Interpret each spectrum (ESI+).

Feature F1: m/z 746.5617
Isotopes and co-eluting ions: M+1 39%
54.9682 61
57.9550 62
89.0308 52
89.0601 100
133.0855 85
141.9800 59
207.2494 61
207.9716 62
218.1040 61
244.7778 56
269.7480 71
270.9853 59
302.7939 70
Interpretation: Unassigned. Retention time: 28.1 min. Energy setting: 30.

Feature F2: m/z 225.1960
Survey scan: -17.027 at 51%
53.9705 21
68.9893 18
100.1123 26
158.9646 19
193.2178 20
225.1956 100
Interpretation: Unassigned. Retention time: 28.0 min. Energy setting: 30.

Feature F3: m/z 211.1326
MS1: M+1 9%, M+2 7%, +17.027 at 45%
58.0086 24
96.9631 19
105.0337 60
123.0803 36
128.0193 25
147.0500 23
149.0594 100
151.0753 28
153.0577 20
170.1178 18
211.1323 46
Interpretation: The ion is C12H19O3+. Retention time: 28.5 min. Energy setting: 30.
Peak assignments: 105.0337: C7H5O+; 123.0803: C8H11O+; 149.0594: C9H9O2+; 151.0753: C9H11O2+; 211.1323: C12H19O3+ precursor

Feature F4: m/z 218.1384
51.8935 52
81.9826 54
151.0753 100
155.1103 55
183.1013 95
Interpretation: The ion is C10H20NO4+. Retention time: 28.5 min. Energy setting: 30.
Peak assignments: 151.0753: C9H11O2+; 183.1013: C10H15O3+

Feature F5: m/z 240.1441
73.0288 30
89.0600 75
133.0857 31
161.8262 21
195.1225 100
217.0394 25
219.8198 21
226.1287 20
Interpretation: The ion is C9H22NO6+. Class: Carboxylic acids and derivatives. Retention time: 27.9 min. Energy setting: 30.
Peak assignments: 73.0288: C3H5O2+; 89.0600: C4H9O2+; 133.0857: C6H13O3+; 195.1225: C8H19O5+; 226.1287: C8H20NO6+

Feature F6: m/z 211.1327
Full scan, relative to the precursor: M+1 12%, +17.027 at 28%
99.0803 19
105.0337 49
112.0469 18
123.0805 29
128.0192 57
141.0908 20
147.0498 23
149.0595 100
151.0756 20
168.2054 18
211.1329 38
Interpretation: The ion is C12H19O3+. Retention time: 27.7 min. Energy setting: 30.
Peak assignments: 99.0803: C6H11O+; 105.0337: C7H5O+; 123.0805: C8H11O+; 141.0908: C8H13O2+; 149.0595: C9H9O2+; 151.0756: C9H11O2+; 211.1329: C12H19O3+ precursor

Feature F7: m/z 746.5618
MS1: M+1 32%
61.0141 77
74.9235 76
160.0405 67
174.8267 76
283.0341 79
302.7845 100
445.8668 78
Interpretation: Unassigned. Retention time: 28.3 min. Energy setting: 30.

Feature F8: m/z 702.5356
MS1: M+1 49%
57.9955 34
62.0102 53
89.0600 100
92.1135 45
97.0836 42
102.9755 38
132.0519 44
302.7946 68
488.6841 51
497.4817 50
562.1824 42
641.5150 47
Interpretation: No annotation. Retention time: 28.5 min. Energy setting: 30.

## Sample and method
MS platform: Thermo Q Exactive HF-X Orbitrap
Study design: Hep3B liver cells expressing wild type or I148M mutant PNPLA3 were grown with or without oleic acid to study effects on the cellular lipidome. The design crosses genotype with oleic acid supplementation, with three biological replicates and technical injections each.
Method: data-dependent MS2, positive mode
Run type: pooled QC
Run details: chromatography: Reversed phase; Thermo Accucore C30 (150 x 2.1mm,2.6um); material: Hep3B Cells
Title: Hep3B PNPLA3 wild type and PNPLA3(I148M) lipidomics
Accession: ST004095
